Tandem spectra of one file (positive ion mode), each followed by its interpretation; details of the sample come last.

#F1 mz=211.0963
low (0-15%): 77.038 [C6H5+] / 95.047 / 95.087 / 109.101 [C8H13+] / 123.080 [C8H11O+ loss of C3H4O3] / 133.100 / 149.033 / 150.062 / 151.151 / 153.098 / 175.147. mid (15-50%): 135.118. high (50-100%): 105.034 [C7H5O+] / 149.059 [C9H9O2+ loss of C2H6O2].
Likely formula C11H14O4 ([M+H]+, ion C11H15O4+). Estimated probability 0.96. Observed at 3.3 min.
Structure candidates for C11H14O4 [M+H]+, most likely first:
0.38 2-(2-Hydroxyethoxy)ethyl benzoate, O=C(OCCOCCO)c1ccccc1
0.16 2-(methoxymethoxy)ethyl benzoate, COCOCCOC(=O)c1ccccc1
0.05 2-(1-hydroxyethoxy)ethyl benzoate, CC(O)OCCOC(=O)c1ccccc1
0.41 not listed

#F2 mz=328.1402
mid (15-50%): 87.031 / 120.080 [C8H10N+] / 130.067 / 132.079 / 177.008 / 196.127 / 198.093 / 264.122 [C12H16N4O3+•] / 281.068 / 311.126 / 326.023. high (50-100%): 149.059 [C9H9O2+] / 292.119 [C16H14N5O+ loss of 2 H2O] / 310.129 [C16H16N5O2+ loss of H2O].
Tentative composition C16H18N5O3+. Estimated probability 0.58. Observed at 1.9 min.

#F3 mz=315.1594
low (0-15%): 105.033 / 105.069 [C8H9+] / 108.054 / 134.067 / 150.064 / 191.107. high (50-100%): 107.049 [C7H7O+] / 133.065 [C9H9O+] / 149.060.
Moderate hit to Platyphyllonol, O=C(CCc1ccc(O)cc1)CC(O)CCc1ccc(O)cc1; C19H22O4 as [M+H]+. The formula is firmer than the structure. Observed at 3.3 min.

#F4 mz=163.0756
low (0-15%): 103.006 / 106.037 / 110.061 / 111.113 / 117.070 [C9H9+ loss of CH2O2] / 128.048 / 139.110 / 139.984 / 144.990. high (50-100%): 105.034 [C7H5O+ loss of C3H6O] / 163.075 [C10H11O2+ precursor].
The ion is C10H11O2+. May be an in-source fragment. Estimated probability 0.97. Observed at 3.8 min.

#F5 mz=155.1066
low (0-15%): 81.067 / 91.054 [C7H7+ loss of C2H8O2] / 93.068 / 96.088 / 113.059 [C6H9O2+ loss of C3H6]. mid (15-50%): 85.028 [C4H5O2+ loss of C5H10] / 99.044 [C5H7O2+ loss of C4H8] / 99.080 [C6H11O+ loss of C3H4O] / 119.085 [C9H11+ loss of 2 H2O] / 127.111 [C8H15O+ loss of CO] / 137.096 [C9H13O+ loss of H2O]. high (50-100%): 95.085 [C7H11+ loss of C2H4O2] / 109.101 [C8H13+ loss of CH2O2] / 155.106 [C9H15O2+ precursor].
The ion is C9H15O2+. Estimated probability 1.00. Observed at 3.2 min.

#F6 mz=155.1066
low (0-15%): 91.055 [C7H7+ loss of C2H8O2] / 95.050 / 99.044 [C5H7O2+ loss of C4H8] / 113.060 [C6H9O2+ loss of C3H6] / 127.112 [C8H15O+ loss of CO]. mid (15-50%): 85.028 [C4H5O2+ loss of C5H10] / 93.069 / 99.079 / 101.059 [C5H9O2+ loss of C4H6] / 119.086 [C9H11+ loss of 2 H2O] / 137.097. high (50-100%): 95.085 [C7H11+ loss of C2H4O2] / 109.101 [C8H13+ loss of CH2O2] / 155.106 [C9H15O2+ precursor].
Likely formula C9H14O2 ([M+H]+, ion C9H15O2+). Estimated probability 0.91. Observed at 3.2 min.
Structure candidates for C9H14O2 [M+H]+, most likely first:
0.14 5-pent-1-enyloxolan-2-one, CCCC=CC1CCC(=O)O1
0.04 5-(3-methylbut-1-enyl)oxolan-2-one, CC(C)C=CC1CCC(=O)O1
0.82 not listed

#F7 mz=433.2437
low (0-15%): 79.055 [C6H7+] / 83.086 [C6H11+] / 143.106 [C8H15O2+] / 153.093 / 171.102 [C9H15O3+] / 416.236. mid (15-50%): 97.101 [C7H13+] / 107.085 [C8H11+] / 125.097 / 189.112 [C9H17O4+] / 245.139 [C12H21O5+] / 397.224. high (50-100%): 227.128 [C12H19O4+] / 415.233 [C21H35O8+ loss of H2O].
Tentative composition C21H37O9+. Observed at 3.7 min.

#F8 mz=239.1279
low (0-15%): 106.036 / 117.091 [C6H13O2+] / 164.079. high (50-100%): 105.033 [C7H5O+] / 163.075 [C10H11O2+ loss of C3H8O2].
Likely formula C13H18O4 ([M+H]+, ion C13H19O4+). Likely class: Benzene and substituted derivatives. Estimated probability 0.97. Observed at 3.6 min.

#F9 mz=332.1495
low (0-15%): 105.033 [C7H5O+] / 120.082 / 123.081 [C8H11O+] / 150.064 / 173.065 / 213.086 / 311.152. high (50-100%): 149.059 [C9H9O2+].
The ion is C18H22NO5+. Estimated probability 0.97. Observed at 3.9 min.

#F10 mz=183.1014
low (0-15%): 93.070 [C7H9+ loss of C3H6O3] / 95.086 [C7H11+ loss of C3H4O3] / 139.038 [C7H7O3+ loss of C3H8] / 141.090 [C8H13O2+ loss of C2H2O]. mid (15-50%): 97.063 / 99.045 / 123.081 [C8H11O+ loss of C2H4O2] / 137.097 / 154.061 / 155.106 [C9H15O2+ loss of CO]. high (50-100%): 125.060 [C7H9O2+ loss of C3H6O] / 153.055 [C8H9O3+ loss of C2H6] / 165.090 [C10H13O2+ loss of H2O] / 183.102 [C10H15O3+ precursor].
Likely formula C10H14O3 ([M+H]+, ion C10H15O3+). Estimated probability 0.87. Observed at 2.7 min.

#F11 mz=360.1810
low (0-15%): 106.045 / 141.991 / 149.063 / 164.058 / 183.952 / 189.118 / 247.973 / 250.999 / 269.860 / 312.093 / 313.201 / 331.216. high (50-100%): 105.035 / 163.075 [C10H11O2+].
The ion is C20H26NO5+. Estimated probability 0.95. Observed at 2.1 min.

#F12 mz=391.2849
low (0-15%): 109.098 / 115.053 [C9H7+] / 145.100 [C11H13+] / 147.114 / 157.101 [C12H13+] / 171.118 / 261.105 / 313.058 / 325.174 / 337.247 / 356.265 / 375.251 [C23H35O4+ loss of CH4]. mid (15-50%): 133.101 [C10H13+]. high (50-100%): 355.264 [C24H35O2+ loss of 2 H2O].
The ion is C24H39O4+. Likely class: Steroids and steroid derivatives. Estimated probability 0.99. Observed at 4.0 min.

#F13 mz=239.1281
low (0-15%): 106.037. mid (15-50%): 164.080. high (50-100%): 105.033 [C7H5O+] / 163.075 [C10H11O2+ loss of C3H8O2].
Likely formula C13H18O4 ([M+H]+, ion C13H19O4+). Likely class: Benzene and substituted derivatives. Estimated probability 1.00. Observed at 3.5 min.
Structure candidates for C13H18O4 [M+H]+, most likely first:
0.30 1-(2-hydroxypropoxy)propan-2-yl benzoate, CC(O)COCC(C)OC(=O)c1ccccc1
0.12 3-(3-hydroxypropoxy)propyl benzoate, O=C(OCCCOCCCO)c1ccccc1
0.06 2-(2-hydroxypropoxy)propyl benzoate, CC(O)COC(C)COC(=O)c1ccccc1
0.06 1-(1-hydroxypropan-2-yloxy)propan-2-yl benzoate, CC(CO)OCC(C)OC(=O)c1ccccc1
0.03 2-(1-hydroxypropan-2-yloxy)propyl benzoate, CC(CO)OC(C)COC(=O)c1ccccc1
0.43 not listed

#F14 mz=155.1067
low (0-15%): 81.033 [C5H5O+ loss of C4H10O] / 95.049 [C6H7O+ loss of C3H8O] / 95.085 [C7H11+ loss of C2H4O2] / 110.105. mid (15-50%): 137.096 [C9H13O+ loss of H2O] / 155.107 [C9H15O2+ precursor]. high (50-100%): 109.101 [C8H13+ loss of CH2O2].
The ion is C9H15O2+. Estimated probability 1.00. Observed at 3.8 min.

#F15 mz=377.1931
low (0-15%): 116.070 [C5H10NO2+] / 180.098 / 215.139 [C10H19N2O3+] / 325.176 / 360.187. mid (15-50%): 149.058 [C9H9O2+] / 150.091 [C9H12NO+] / 198.112 [C10H16NO3+] / 293.151 / 342.177 / 377.193 [C16H29N2O8+ precursor]. high (50-100%): 216.121 / 341.171 [C16H25N2O6+ loss of 2 H2O] / 359.181 [C16H27N2O7+ loss of H2O].
Likely formula C16H28N2O8 ([M+H]+, ion C16H29N2O8+). Likely class: Carboxylic acids and derivatives. Estimated probability 0.94. Observed at 2.5 min.
Structure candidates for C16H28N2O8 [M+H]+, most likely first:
0.11 CC(C)C(NCC(=O)C(O)C(O)C(O)CO)C(=O)N1CCCC1C(=O)O (in silico)
0.89 not listed

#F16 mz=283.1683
low (0-15%): 108.053 / 121.065 [C8H9O+] / 133.065 [C9H9O+] / 147.080 [C10H11O+] / 189.126 [C13H17O+ loss of C6H6O] / 211.074 [C14H11O2+ loss of C5H12]. high (50-100%): 107.049 [C7H7O+].
The ion is C19H23O2+. Estimated probability 1.00. Observed at 3.1 min.
Structure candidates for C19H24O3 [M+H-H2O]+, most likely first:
0.10 Centrolobol, Oc1ccc(CCCCC(O)CCc2ccc(O)cc2)cc1
0.90 not listed

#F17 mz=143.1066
low (0-15%): 83.049 [C5H7O+ loss of C3H8O] / 83.085 [C6H11+ loss of C2H4O2] / 126.099. mid (15-50%): 85.064 [C5H9O+ loss of C3H6O] / 97.101 [C7H13+ loss of CH2O2] / 107.085 [C8H11+ loss of 2 H2O]. high (50-100%): 125.096 [C8H13O+ loss of H2O] / 143.107 [C8H15O2+ precursor].
Likely formula C8H14O2 ([M+H]+, ion C8H15O2+). Estimated probability 0.79. Observed at 2.6 min.

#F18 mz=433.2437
low (0-15%): 83.085 [C6H11+] / 107.085 [C8H11+] / 153.091 [C9H13O2+] / 228.131 / 235.134 / 416.237. mid (15-50%): 97.101 [C7H13+] / 125.096 [C8H13O+] / 171.101 [C9H15O3+] / 189.112 [C9H17O4+] / 397.225. high (50-100%): 227.128 [C12H19O4+] / 245.138 [C12H21O5+] / 415.234 [C21H35O8+ loss of H2O].
Tentative composition C21H37O9+. Observed at 3.6 min.

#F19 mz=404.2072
low (0-15%): 83.049 [C5H7O+] / 93.070 [C7H9+] / 111.043 [C6H7O2+] / 122.067 / 147.064 [C6H11O4+] / 267.121 [C14H19O5+] / 383.171 / 387.177. high (50-100%): 105.069 [C8H9+] / 121.065 [C8H9O+].
Likely formula C22H26O6 ([M+NH4]+, ion C22H30NO6+). Estimated probability 0.92. Observed at 4.1 min.
Structure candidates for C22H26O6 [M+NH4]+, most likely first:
0.47 Cc1ccc(C2OC3COC(c4ccc(C)cc4)OC3C(C(O)CO)O2)cc1
0.09 Cc1ccc(C2OCC(C(O)C(O)C3COC(c4ccc(C)cc4)O3)O2)cc1
0.04 Cc1ccccc1C1OC2COC(c3ccccc3C)OC2C(C(O)CO)O1
0.03 Cc1ccc(C2OCC(C3OC(c4ccc(C)cc4)OC3C(O)CO)O2)cc1
0.37 not listed

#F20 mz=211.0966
low (0-15%): 84.965 / 87.048 / 90.054 / 95.050 / 106.036 / 106.886 / 109.053 / 134.098 / 150.062 / 158.907 / 162.965. mid (15-50%): 77.038 [C6H5+]. high (50-100%): 105.032 [C7H5O+] / 149.060 [C9H9O2+ loss of C2H6O2].
Likely formula C11H14O4 ([M+H]+, ion C11H15O4+). Estimated probability 0.95. Observed at 1.2 min.
Structure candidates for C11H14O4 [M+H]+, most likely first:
0.39 2-(2-Hydroxyethoxy)ethyl benzoate, O=C(OCCOCCO)c1ccccc1
0.26 2-(methoxymethoxy)ethyl benzoate, COCOCCOC(=O)c1ccccc1
0.05 2-(1-hydroxyethoxy)ethyl benzoate, CC(O)OCCOC(=O)c1ccccc1
0.30 not listed

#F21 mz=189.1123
low (0-15%): 83.085 [C6H11+] / 84.088 / 107.084 [C8H11+ loss of CH6O4] / 126.099 / 133.066 / 135.077 / 143.107 [C8H15O2+ loss of CH2O2] / 147.078 / 153.091 [C9H13O2+ loss of 2 H2O] / 172.106. mid (15-50%): 97.101 [C7H13+ loss of C2H4O4]. high (50-100%): 125.096 [C8H13O+ loss of CH2O2 + H2O] / 171.102 [C9H15O3+ loss of H2O] / 189.113 [C9H17O4+ precursor].
C9H16O4, seen as [M+H]+. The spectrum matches Azelaic acid, O=C(O)CCCCCCCC(=O)O (MSI level 2). (Lipids and lipid-like molecules / Fatty Acyls). Observed at 3.0 min.

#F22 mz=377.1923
low (0-15%): 154.091 / 199.095 [C10H15O4+]. mid (15-50%): 116.070 [C5H10NO2+] / 150.089 / 198.111 / 199.124 / 215.140 / 293.149 [C15H21N2O4+ loss of CH8O4] / 342.169 / 357.166 / 359.179 [C16H27N2O7+ loss of H2O] / 377.193 [C16H29N2O8+ precursor]. high (50-100%): 216.120 / 341.172 [C16H25N2O6+ loss of 2 H2O].
Likely formula C16H28N2O8 ([M+H]+, ion C16H29N2O8+). Likely class: Carboxylic acids and derivatives. Estimated probability 0.92. Observed at 2.6 min.
Structure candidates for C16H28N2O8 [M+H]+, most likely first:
0.11 CC(C)C(NCC(=O)C(O)C(O)C(O)CO)C(=O)N1CCCC1C(=O)O (in silico)
0.89 not listed

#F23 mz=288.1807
low (0-15%): 81.070 [C6H9+] / 85.030 / 91.054 [C7H7+] / 95.050 / 99.045 [C5H7O2+] / 117.054 [C5H9O3+] / 154.124 / 173.119 / 198.150 / 270.169 [C14H24NO4+ loss of H2O]. mid (15-50%): 116.071 / 228.160 [C12H22NO3+ loss of C2H4O2]. high (50-100%): 172.133 [C9H18NO2+] / 288.182 [C14H26NO5+ precursor].
The ion is C14H26NO5+. Estimated probability 0.99. Observed at 2.9 min.

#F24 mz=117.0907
low (0-15%): 81.073 / 83.050 [C5H7O+ loss of CH6O] / 87.044 [C4H7O2+ loss of C2H6] / 90.905 / 95.050 / 103.048. mid (15-50%): 75.044 [C3H7O2+ loss of C3H6] / 89.059 [C4H9O2+ loss of C2H4]. high (50-100%): 117.090 [C6H13O2+ precursor].
Likely formula C6H12O2 ([M+H]+, ion C6H13O2+). Likely class: Fatty Acyls. Estimated probability 0.98. Observed at 3.2 min.
Structure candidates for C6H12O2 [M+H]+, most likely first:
0.37 hexanoate, CCCCCC(=O)O
0.07 4-Methylvaleric acid, CC(C)CCC(=O)O
0.04 2-Methylvaleric Acid, CCCC(C)C(=O)O
0.03 2,2-dimethylbutyric acid, CCC(C)(C)C(=O)O
0.03 2-ethylbutyric acid, CCC(CC)C(=O)O
0.46 not listed

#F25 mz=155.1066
low (0-15%): 99.044 [C5H7O2+ loss of C4H8] / 101.059 [C5H9O2+ loss of C4H6] / 113.059 [C6H9O2+ loss of C3H6] / 133.050 / 142.057. mid (15-50%): 85.028 [C4H5O2+ loss of C5H10] / 93.070 [C7H9+ loss of C2H6O2] / 99.080 [C6H11O+ loss of C3H4O] / 109.100 [C8H13+ loss of CH2O2] / 119.086 / 127.111 [C8H15O+ loss of CO] / 137.095 [C9H13O+ loss of H2O]. high (50-100%): 95.085 [C7H11+ loss of C2H4O2] / 155.107 [C9H15O2+ precursor].
Likely formula C9H14O2 ([M+H]+, ion C9H15O2+). Estimated probability 0.90. Observed at 3.4 min.
Structure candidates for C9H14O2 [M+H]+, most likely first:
0.14 5-pent-1-enyloxolan-2-one, CCCC=CC1CCC(=O)O1
0.04 5-(3-methylbut-1-enyl)oxolan-2-one, CC(C)C=CC1CCC(=O)O1
0.82 not listed

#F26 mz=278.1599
low (0-15%): 86.094 / 87.032 / 140.107 [C8H14NO+] / 156.104 / 196.137 / 215.146. mid (15-50%): 116.071 [C5H10NO2+] / 136.076 [C8H10NO+] / 145.073 / 232.154 [C11H22NO4+ loss of CH2O2] / 242.137 / 261.153. high (50-100%): 214.143 [C11H20NO3+ loss of CH2O2 + H2O] / 260.149 [C12H22NO5+ loss of H2O].
Likely formula C12H23NO6 ([M+H]+, ion C12H24NO6+). Estimated probability 0.95. Observed at 2.5 min.

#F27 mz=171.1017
low (0-15%): 79.054 [C6H7+ loss of C3H8O3] / 81.071 / 83.049 [C5H7O+ loss of C4H8O2] / 85.028 [C4H5O2+ loss of C5H10O] / 107.083 / 111.081 [C7H11O+ loss of C2H4O2] / 126.099 / 135.081 [C9H11O+ loss of 2 H2O] / 153.092 / 171.102 [C9H15O3+ precursor]. mid (15-50%): 83.085 [C6H11+ loss of C3H4O3] / 125.098 / 155.106. high (50-100%): 97.101 [C7H13+ loss of C2H2O3].
The ion is C9H15O3+. Estimated probability 1.00. Observed at 3.0 min.
Structure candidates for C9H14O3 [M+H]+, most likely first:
0.06 3-butyl-3-methyloxolane-2,5-dione, CCCCC1(C)CC(=O)OC1=O
0.04 4-butyloxane-2,6-dione, CCCCC1CC(=O)OC(=O)C1
0.90 not listed

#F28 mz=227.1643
mid (15-50%): 105.072 / 107.085 [C8H11+] / 121.101 [C9H13+] / 123.081 [C8H11O+] / 149.134 / 151.109 / 167.141 / 173.134 / 191.144 / 210.155 / 227.162 [C13H23O3+ precursor]. high (50-100%): 109.101 [C8H13+] / 127.112 [C8H15O+] / 209.152.
Likely formula C13H22O3 ([M+H]+, ion C13H23O3+). Estimated probability 0.92. Observed at 3.0 min.

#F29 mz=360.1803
low (0-15%): 81.071 / 98.974 / 106.037 / 110.959 / 140.069 / 216.118 / 219.060 / 232.982 / 271.083 / 279.110 / 282.124 / 286.037. high (50-100%): 105.034 [C7H5O+] / 163.075 [C10H11O2+].
The ion is C20H26NO5+. Estimated probability 0.97. Observed at 1.4 min.

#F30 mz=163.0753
low (0-15%): 77.037 / 84.960 / 143.055 / 160.082. high (50-100%): 105.033 [C7H5O+ loss of C3H6O] / 163.076 [C10H11O2+ precursor].
The ion is C10H11O2+. May be an in-source fragment. Estimated probability 0.96. Observed at 3.5 min.

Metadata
Source: Homo sapiens
MS platform: maXis
Clinical group: vaginal birth
Extract: 90% EtOH
Treatment: antibiotic use within <1 month
Material: stool
Data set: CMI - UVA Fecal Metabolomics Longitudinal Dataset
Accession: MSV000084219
